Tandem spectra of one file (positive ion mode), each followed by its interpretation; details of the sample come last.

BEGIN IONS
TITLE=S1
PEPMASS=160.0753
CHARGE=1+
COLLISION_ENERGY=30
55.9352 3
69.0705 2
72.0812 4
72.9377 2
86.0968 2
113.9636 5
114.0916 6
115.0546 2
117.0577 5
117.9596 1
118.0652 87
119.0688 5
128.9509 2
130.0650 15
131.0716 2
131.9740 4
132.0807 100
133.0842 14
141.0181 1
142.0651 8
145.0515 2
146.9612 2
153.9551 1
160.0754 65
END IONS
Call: C10H10NO+; most likely C10H9NO as [M+H]+. No structure assigned. Class: Indoles and derivatives. Observed at 6.7 min.
Fragment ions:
- 118.0652 = C8H8N+
- 130.0650 = C9H8N+
- 132.0807 = C9H10N+
- 142.0651 = C10H8N+
- 160.0754 = C10H10NO+ precursor
Chance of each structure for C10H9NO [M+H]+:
- Indole-3-acetaldehyde, O=CCc1c[nH]c2ccccc12: 28%
- none of these: 72%

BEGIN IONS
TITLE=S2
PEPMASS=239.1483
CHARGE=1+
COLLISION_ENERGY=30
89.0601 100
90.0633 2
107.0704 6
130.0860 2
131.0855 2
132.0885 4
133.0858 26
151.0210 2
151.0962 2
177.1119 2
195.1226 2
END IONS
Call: Composition C10H23O6+; not identified further. Class: Organooxygen compounds. Possibly formed in the source. Observed at 6.5 min.
Fragment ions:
- 89.0601 = C4H9O2+
- 107.0704 = C4H11O3+
- 133.0858 = C6H13O3+

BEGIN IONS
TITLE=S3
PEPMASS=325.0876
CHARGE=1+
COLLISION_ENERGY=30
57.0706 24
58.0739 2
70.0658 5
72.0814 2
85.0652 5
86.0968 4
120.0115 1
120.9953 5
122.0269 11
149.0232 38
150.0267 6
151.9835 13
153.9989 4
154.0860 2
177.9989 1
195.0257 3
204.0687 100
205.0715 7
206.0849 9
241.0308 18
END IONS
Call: C11H21N2O5S2+; most likely C11H20N2O5S2 as [M+H]+. No structure assigned. Class: Carboxylic acids and derivatives. Observed at 6.6 min.
Fragment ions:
- 57.0706 = C4H9+
- 70.0658 = C4H8N+
- 85.0652 = C5H9O+
- 86.0968 = C5H12N+
- 120.9953 = C3H5O3S+
- 122.0269 = C3H8NO2S+
- 149.0232 = C8H5O3+
- 151.9835 = C3H6NO2S2+
- 153.9989 = C3H8NO2S2+
- 204.0687 = C8H14NO3S+
- 206.0849 = C8H16NO3S+
- 241.0308 = C6H13N2O4S2+
Chance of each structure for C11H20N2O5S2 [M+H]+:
- CCCCC(=O)NC(CSSCC(N)C(=O)O)C(=O)O (in silico): 22%
- none of these: 78%

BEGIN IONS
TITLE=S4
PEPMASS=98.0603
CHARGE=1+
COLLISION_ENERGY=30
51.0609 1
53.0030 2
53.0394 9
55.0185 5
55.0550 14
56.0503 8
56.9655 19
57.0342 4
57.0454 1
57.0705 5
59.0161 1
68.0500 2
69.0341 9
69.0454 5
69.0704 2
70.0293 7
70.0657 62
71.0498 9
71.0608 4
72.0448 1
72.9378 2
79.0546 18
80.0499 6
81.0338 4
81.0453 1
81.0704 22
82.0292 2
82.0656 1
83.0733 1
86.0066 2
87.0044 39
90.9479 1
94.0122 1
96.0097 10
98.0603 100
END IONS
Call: Composition C5H8NO+; not identified further. Possibly formed in the source. Observed at 6.6 min.
Fragment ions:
- 53.0394 = C4H5+
- 55.0185 = C3H3O+
- 55.0550 = C4H7+
- 56.0503 = C3H6N+
- 57.0342 = C3H5O+
- 69.0341 = C4H5O+
- 70.0293 = C3H4NO+
- 70.0657 = C4H8N+
- 71.0498 = C4H7O+
- 80.0499 = C5H6N+
- 81.0338 = C5H5O+
- 98.0603 = C5H8NO+ precursor

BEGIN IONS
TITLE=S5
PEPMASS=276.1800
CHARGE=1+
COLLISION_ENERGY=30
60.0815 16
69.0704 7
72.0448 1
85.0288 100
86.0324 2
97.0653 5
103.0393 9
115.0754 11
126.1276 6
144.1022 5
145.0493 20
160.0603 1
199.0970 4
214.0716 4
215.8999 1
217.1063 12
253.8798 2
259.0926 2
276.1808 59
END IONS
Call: Level 3: CAR 6:0;O | C13H25NO5 | [M+H]+. Only the carbons, unsaturation and extra oxygens of the chain are known. Observed at 6.6 min.
Fragment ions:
- 60.0815 = C3H10N+
- 69.0704 = C5H9+
- 85.0288 = C4H5O2+
- 97.0653 = C6H9O+
- 103.0393 = C4H7O3+
- 115.0754 = C6H11O2+
- 126.1276 = C8H16N+
- 144.1022 = C7H14NO2+
- 145.0493 = C6H9O4+
- 276.1808 = C13H26NO5+ precursor

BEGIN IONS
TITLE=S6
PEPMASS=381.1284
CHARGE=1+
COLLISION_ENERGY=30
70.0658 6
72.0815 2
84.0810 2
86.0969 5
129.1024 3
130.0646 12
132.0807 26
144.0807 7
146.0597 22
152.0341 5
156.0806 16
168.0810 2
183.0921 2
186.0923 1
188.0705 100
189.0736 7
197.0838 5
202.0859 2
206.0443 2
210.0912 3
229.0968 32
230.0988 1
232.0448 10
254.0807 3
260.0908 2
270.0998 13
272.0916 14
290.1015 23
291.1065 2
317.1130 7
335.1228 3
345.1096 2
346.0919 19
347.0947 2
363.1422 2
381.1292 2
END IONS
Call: C17H21N2O8+; most likely C17H20N2O8 as [M+H]+. No structure assigned. Observed at 6.7 min.
Fragment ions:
- 70.0658 = C4H8N+
- 86.0969 = C5H12N+
- 130.0646 = C9H8N+
- 132.0807 = C9H10N+
- 144.0807 = C10H10N+
- 146.0597 = C9H8NO+
- 152.0341 = C7H6NO3+
- 156.0806 = C11H10N+
- 188.0705 = C11H10NO2+
- 229.0968 = C13H13N2O2+
- 232.0448 = C8H10NO7+
- 270.0998 = C15H14N2O3+•
- 272.0916 = C15H14NO4+
- 317.1130 = C16H17N2O5+
- 346.0919 = C17H16NO7+
- 381.1292 = C17H21N2O8+ precursor
Chance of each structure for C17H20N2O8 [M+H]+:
- O=C(O)C(Cc1c[nH]c2ccccc12)NC(=O)C1OC(O)C(O)C(O)C1O (in silico): 6%
- NC(Cc1cn(C2OC(C(=O)O)C(O)C(O)C2O)c2ccccc12)C(=O)O (in silico): 4%
- none of these: 90%

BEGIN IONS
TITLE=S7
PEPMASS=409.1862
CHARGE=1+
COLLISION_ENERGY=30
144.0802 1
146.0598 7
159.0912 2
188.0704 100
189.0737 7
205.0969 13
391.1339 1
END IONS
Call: Composition C22H25N4O4+; not identified further. Observed at 6.7 min.
Fragment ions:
- 146.0598 = C9H8NO+
- 188.0704 = C11H10NO2+
- 205.0969 = C11H13N2O2+
Chance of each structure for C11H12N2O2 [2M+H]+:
- Tryptophan, NC(Cc1c[nH]c2ccccc12)C(=O)O: 30%
- none of these: 70%

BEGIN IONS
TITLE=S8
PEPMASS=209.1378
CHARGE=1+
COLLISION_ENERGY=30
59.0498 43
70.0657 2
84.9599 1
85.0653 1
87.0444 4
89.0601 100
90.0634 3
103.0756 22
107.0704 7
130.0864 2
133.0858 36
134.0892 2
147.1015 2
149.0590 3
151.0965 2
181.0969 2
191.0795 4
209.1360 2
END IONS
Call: Composition C9H21O5+; not identified further. Observed at 6.7 min.
Fragment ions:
- 59.0498 = C3H7O+
- 87.0444 = C4H7O2+
- 89.0601 = C4H9O2+
- 103.0756 = C5H11O2+
- 107.0704 = C4H11O3+
- 133.0858 = C6H13O3+

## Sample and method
Species: Mus musculus
MS platform: Thermo Q Exactive Orbitrap
Sample: time: day 21 after surgery; method: positive mode; strain: C57BL/6; treatment: unilateral ischemia-reperfusion (UIR); material: kidney; chromatography: Reversed phase; ACQUITY UPLC® HSS T3 column
Title: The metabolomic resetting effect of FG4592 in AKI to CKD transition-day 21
